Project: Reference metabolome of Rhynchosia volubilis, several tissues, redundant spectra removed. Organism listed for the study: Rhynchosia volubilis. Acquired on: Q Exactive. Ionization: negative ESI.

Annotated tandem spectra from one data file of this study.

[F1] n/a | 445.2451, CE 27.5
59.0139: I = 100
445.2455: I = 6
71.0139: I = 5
Tentative composition C22H37O9-.
Annotated peaks: 59.0139 C2H3O2- | 71.0139 C3H3O2- | 445.2455 precursor

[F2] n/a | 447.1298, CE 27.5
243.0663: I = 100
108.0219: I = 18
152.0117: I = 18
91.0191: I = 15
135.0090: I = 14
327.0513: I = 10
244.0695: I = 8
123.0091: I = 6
C22H23O10-; most likely C22H24O10 as [M-H]-. No structure assigned.
Annotated peaks: 108.0219 C6H4O2-• | 152.0117 C7H4O4-• | 243.0663 C14H11O4- | 327.0513 C17H11O7-

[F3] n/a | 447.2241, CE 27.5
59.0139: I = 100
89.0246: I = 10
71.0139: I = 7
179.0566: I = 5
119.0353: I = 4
Composition C21H35O10-; not identified further. Class: Prenol lipids.
Annotated peaks: 59.0139 C2H3O2- | 71.0139 C3H3O2- | 89.0246 C3H5O3- | 119.0353 C4H7O4- | 179.0566 C6H11O6-

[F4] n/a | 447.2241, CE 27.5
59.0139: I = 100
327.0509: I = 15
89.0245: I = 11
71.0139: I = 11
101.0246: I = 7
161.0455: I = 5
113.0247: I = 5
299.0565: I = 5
Composition C21H35O10-; not identified further. Class: Prenol lipids.
Annotated peaks: 59.0139 C2H3O2- | 71.0139 C3H3O2- | 89.0245 C3H5O3- | 101.0246 C4H5O3- | 113.0247 C5H5O3- | 161.0455 C6H9O5-

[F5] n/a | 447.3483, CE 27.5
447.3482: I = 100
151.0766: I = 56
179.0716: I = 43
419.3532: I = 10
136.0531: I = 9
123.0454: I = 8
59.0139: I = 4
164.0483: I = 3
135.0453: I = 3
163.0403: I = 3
C28H47O4-; most likely C28H48O4 as [M-H]-. No structure assigned. Class: Prenol lipids.
Annotated peaks: 59.0139 C2H3O2- | 123.0454 C7H7O2- | 135.0453 C8H7O2- | 136.0531 C8H8O2-• | 151.0766 C9H11O2- | 163.0403 C9H7O3- | 179.0716 C10H11O3- | 419.3532 C27H47O3- (loss of CO) | 447.3482 precursor
Candidates for C28H48O4 [M-H]-, with the chance of each: CC(=O)C1(O)C(C)=C(C)C(=O)C12CCC(CCCC(C)CCCC(C)CCCC(C)C)O2 (0.18) | Cc1cc(O)c(C=O)c(CCC(C)(O)CCCC(C)CCCC(C)CCCC(C)C)c1O (in silico) (0.03) | not listed (0.79)

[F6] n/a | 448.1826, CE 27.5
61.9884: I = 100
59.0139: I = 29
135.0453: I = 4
Formula only (level 4): ion C19H30NO11-; adduct uncertain.
Annotated peaks: 59.0139 C2H3O2- | 135.0453 C8H7O2-

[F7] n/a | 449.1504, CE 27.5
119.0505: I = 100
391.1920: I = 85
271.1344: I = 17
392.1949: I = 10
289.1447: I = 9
No confident match or formula.

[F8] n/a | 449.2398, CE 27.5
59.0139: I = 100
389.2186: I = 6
Composition C21H37O10-; not identified further.
Annotated peaks: 59.0139 C2H3O2- | 389.2186 C19H33O8- (loss of C2H4O2)

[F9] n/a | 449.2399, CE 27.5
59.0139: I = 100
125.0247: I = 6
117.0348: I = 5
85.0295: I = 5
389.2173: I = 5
Composition C21H37O10-; not identified further.
Annotated peaks: 59.0139 C2H3O2- | 85.0295 C4H5O2- | 117.0348 C8H5O- | 125.0247 C6H5O3-
Candidates for C19H34O8 [M+CH3COO]-, with the chance of each: 7-Megastigmene-3,6,9-triol 9-glucoside, CC(C=CC1(O)C(C)CC(O)CC1(C)C)OC1OC(CO)C(O)C(O)C1O (0.09) | Rehmaionoside B, CC(O)C=CC1(O)C(C)(C)CCCC1(C)OC1OC(CO)C(O)C(O)C1O (0.04) | not listed (0.87)

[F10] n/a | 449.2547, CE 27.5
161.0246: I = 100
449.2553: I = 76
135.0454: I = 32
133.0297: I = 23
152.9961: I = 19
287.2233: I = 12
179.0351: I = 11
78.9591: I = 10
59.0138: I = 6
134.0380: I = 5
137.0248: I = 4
C25H37O7-; most likely C25H38O7 as [M-H]-. No structure assigned. Class: Cinnamic acids and derivatives.
Annotated peaks: 59.0138 C2H3O2- | 133.0297 C8H5O2- | 135.0454 C8H7O2- | 137.0248 C7H5O3- | 161.0246 C9H5O3- | 179.0351 C9H7O4- | 287.2233 C16H31O4- | 449.2553 precursor

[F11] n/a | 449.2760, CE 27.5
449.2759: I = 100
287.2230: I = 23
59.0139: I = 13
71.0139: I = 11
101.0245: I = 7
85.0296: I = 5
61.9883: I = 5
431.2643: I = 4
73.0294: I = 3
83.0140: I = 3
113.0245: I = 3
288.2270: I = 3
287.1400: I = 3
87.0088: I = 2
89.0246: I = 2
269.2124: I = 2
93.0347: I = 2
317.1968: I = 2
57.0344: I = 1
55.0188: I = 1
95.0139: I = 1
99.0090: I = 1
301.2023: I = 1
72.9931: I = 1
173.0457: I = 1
Composition C22H41O9-; not identified further.
Annotated peaks: 55.0188 C3H3O- | 57.0344 C3H5O- | 59.0139 C2H3O2- | 71.0139 C3H3O2- | 72.9931 C2HO3- | 73.0294 C3H5O2- | 83.0140 C4H3O2- | 85.0296 C4H5O2- | 87.0088 C3H3O3- | 89.0246 C3H5O3- | 93.0347 C6H5O- | 95.0139 C5H3O2- | 99.0090 C4H3O3- | 101.0245 C4H5O3- | 113.0245 C5H5O3- | 173.0457 C7H9O5- | 269.2124 C16H29O3- | 287.2230 C16H31O4- | 301.2023 C16H29O5- | 317.1968 C16H29O6- | 449.2759 precursor

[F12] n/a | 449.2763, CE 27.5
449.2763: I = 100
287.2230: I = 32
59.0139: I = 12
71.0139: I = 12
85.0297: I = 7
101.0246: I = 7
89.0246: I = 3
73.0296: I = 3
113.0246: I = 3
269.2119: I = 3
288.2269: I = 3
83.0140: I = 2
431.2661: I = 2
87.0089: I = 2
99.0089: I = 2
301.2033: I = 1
C22H41O9-; most likely C22H42O9 as [M-H]-. No structure assigned.
Annotated peaks: 59.0139 C2H3O2- | 71.0139 C3H3O2- | 73.0296 C3H5O2- | 83.0140 C4H3O2- | 85.0297 C4H5O2- | 87.0089 C3H3O3- | 89.0246 C3H5O3- | 99.0089 C4H3O3- | 101.0246 C4H5O3- | 113.0246 C5H5O3- | 269.2119 C16H29O3- | 287.2230 C16H31O4- | 301.2033 C16H29O5- | 431.2661 C22H39O8- (loss of H2O) | 449.2763 precursor
Candidates for C22H42O9 [M-H]-, with the chance of each: O=C(O)CCCCCCCCCCCCCC(O)COC1OC(CO)C(O)C(O)C1O (in silico) (0.05) | O=C(O)CCCCCCCCC(O)CCCCCCOC1OC(CO)C(O)C(O)C1O (in silico) (0.03) | O=C(O)CCCCCCC(O)CCCCCCCCOC1OC(CO)C(O)C(O)C1O (in silico) (0.03) | O=C(O)CCCCCCCC(O)CCCCCCCOC1OC(CO)C(O)C(O)C1O (in silico) (0.03) | not listed (0.86)

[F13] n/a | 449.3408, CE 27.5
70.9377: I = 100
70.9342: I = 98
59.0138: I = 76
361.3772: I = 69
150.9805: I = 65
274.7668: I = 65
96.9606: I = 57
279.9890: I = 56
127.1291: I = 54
Unknown.

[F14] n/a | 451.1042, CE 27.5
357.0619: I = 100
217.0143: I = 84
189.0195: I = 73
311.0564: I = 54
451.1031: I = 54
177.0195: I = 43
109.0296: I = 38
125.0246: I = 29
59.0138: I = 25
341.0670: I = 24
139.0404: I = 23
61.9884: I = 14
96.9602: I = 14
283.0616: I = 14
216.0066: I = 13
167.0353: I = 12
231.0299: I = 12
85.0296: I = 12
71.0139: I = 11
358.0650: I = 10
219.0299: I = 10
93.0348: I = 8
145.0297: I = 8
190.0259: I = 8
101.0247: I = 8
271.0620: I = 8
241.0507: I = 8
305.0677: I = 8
Composition C24H19O9-; not identified further. Class: Flavonoids.
Annotated peaks: 59.0138 C2H3O2- | 71.0139 C3H3O2- | 85.0296 C4H5O2- | 93.0348 C6H5O- | 101.0247 C4H5O3- | 109.0296 C6H5O2- | 125.0246 C6H5O3- | 139.0404 C7H7O3- | 145.0297 C9H5O2- | 167.0353 C8H7O4- | 177.0195 C9H5O4- | 219.0299 C11H7O5- | 231.0299 C12H7O5- | 241.0507 C14H9O4- | 271.0620 C15H11O5- | 283.0616 C16H11O5- | 305.0677 C15H13O7- | 311.0564 C17H11O6- | 341.0670 C18H13O7- | 357.0619 C18H13O8- (loss of C6H6O) | 451.1031 precursor

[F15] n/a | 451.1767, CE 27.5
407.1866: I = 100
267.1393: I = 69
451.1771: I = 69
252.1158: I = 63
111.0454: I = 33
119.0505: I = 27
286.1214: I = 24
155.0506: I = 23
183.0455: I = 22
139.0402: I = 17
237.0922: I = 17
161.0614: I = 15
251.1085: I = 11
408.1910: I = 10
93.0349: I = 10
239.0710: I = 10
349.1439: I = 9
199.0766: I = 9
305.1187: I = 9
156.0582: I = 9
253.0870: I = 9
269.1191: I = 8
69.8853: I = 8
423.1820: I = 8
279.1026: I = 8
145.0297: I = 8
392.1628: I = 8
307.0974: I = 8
Tentative composition C26H27O7-.
Annotated peaks: 93.0349 C6H5O- | 111.0454 C6H7O2- | 119.0505 C8H7O- | 139.0402 C7H7O3- | 145.0297 C9H5O2- | 155.0506 C11H7O- | 161.0614 C10H9O2- | 183.0455 C12H7O2- | 199.0766 C13H11O2- | 237.0922 C16H13O2- | 239.0710 C15H11O3- | 251.1085 C17H15O2- | 252.1158 C17H16O2-• | 253.0870 C16H13O3- | 267.1393 C18H19O2- | 269.1191 C17H17O3- | 279.1026 C18H15O3- | 286.1214 C17H18O4-• | 305.1187 C20H17O3- | 307.0974 C19H15O4- | 407.1866 C25H27O5- (loss of CO2) | 423.1820 C25H27O6- (loss of CO) | 451.1771 precursor

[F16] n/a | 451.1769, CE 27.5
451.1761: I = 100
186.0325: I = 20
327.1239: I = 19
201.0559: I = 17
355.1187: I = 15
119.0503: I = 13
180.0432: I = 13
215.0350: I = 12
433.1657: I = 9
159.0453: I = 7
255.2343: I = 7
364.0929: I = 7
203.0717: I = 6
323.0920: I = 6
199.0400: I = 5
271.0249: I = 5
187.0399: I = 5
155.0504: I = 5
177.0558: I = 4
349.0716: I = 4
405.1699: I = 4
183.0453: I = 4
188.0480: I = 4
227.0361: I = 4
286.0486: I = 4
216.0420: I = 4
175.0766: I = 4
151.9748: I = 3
Composition C26H27O7-; not identified further.
Annotated peaks: 119.0503 C8H7O- | 155.0504 C11H7O- | 159.0453 C10H7O2- | 175.0766 C11H11O2- | 177.0558 C10H9O3- | 180.0432 C9H8O4-• | 183.0453 C12H7O2- | 186.0325 C11H6O3-• | 187.0399 C11H7O3- | 188.0480 C11H8O3-• | 199.0400 C12H7O3- | 201.0559 C12H9O3- | 203.0717 C12H11O3- | 215.0350 C12H7O4- | 227.0361 C13H7O4- | 286.0486 C15H10O6-• | 327.1239 C19H19O5- | 349.0716 C20H13O6- | 355.1187 C20H19O6- (loss of C6H8O) | 433.1657 C26H25O6- (loss of H2O) | 451.1761 precursor

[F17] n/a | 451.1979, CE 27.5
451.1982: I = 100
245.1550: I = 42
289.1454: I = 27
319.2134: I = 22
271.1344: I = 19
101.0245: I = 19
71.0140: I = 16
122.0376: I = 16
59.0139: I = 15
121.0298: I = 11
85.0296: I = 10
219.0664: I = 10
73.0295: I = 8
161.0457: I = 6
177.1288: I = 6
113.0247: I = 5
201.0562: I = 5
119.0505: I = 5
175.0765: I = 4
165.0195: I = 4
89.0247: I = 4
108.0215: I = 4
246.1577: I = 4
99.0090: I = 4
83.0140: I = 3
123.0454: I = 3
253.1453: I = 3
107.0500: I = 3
C23H31O9-; most likely C23H32O9 as [M-H]-. No structure assigned.
Annotated peaks: 59.0139 C2H3O2- | 71.0140 C3H3O2- | 73.0295 C3H5O2- | 83.0140 C4H3O2- | 85.0296 C4H5O2- | 89.0247 C3H5O3- | 99.0090 C4H3O3- | 101.0245 C4H5O3- | 107.0500 C7H7O- | 113.0247 C5H5O3- | 119.0505 C8H7O- | 121.0298 C7H5O2- | 122.0376 C7H6O2-• | 123.0454 C7H7O2- | 161.0457 C6H9O5- | 165.0195 C8H5O4- | 175.0765 C11H11O2- | 177.1288 C12H17O- | 201.0562 C12H9O3- | 219.0664 C12H11O4- | 245.1550 C16H21O2- | 253.1453 C14H21O4- | 271.1344 C17H19O3- | 289.1454 C17H21O4- | 451.1982 precursor

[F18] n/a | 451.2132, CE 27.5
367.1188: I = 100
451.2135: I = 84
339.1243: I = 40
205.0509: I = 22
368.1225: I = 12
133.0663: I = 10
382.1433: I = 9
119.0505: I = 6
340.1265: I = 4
Tentative composition C27H31O6-.
Annotated peaks: 119.0505 C8H7O- | 133.0663 C9H9O- | 205.0509 C11H9O4- | 339.1243 C20H19O5- | 367.1188 C21H19O6- (loss of C6H12) | 451.2135 precursor

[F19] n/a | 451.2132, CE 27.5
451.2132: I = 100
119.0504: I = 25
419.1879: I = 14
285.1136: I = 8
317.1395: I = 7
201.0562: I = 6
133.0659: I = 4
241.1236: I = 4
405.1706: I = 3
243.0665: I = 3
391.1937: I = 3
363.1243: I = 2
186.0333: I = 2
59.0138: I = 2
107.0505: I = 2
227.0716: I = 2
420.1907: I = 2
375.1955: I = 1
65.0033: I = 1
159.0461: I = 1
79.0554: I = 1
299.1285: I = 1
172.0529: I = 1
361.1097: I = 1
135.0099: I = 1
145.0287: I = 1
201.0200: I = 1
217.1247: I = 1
Composition C27H31O6-; not identified further.
Annotated peaks: 59.0138 C2H3O2- | 65.0033 C4HO- | 79.0554 C6H7- | 107.0505 C7H7O- | 119.0504 C8H7O- | 133.0659 C9H9O- | 159.0461 C10H7O2- | 201.0562 C12H9O3- | 217.1247 C14H17O2- | 227.0716 C14H11O3- | 241.1236 C16H17O2- | 243.0665 C14H11O4- | 285.1136 C17H17O4- | 299.1285 C18H19O4- | 317.1395 C18H21O5- | 363.1243 C22H19O5- (loss of C5H12O) | 405.1706 C25H25O5- (loss of C2H6O) | 419.1879 C26H27O5- (loss of CH4O) | 451.2132 precursor

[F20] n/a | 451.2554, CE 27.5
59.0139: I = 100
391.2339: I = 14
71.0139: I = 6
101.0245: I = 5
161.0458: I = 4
Composition C21H39O10-; not identified further.
Annotated peaks: 59.0139 C2H3O2- | 71.0139 C3H3O2- | 101.0245 C4H5O3- | 161.0458 C6H9O5- | 391.2339 C19H35O8- (loss of C2H4O2)
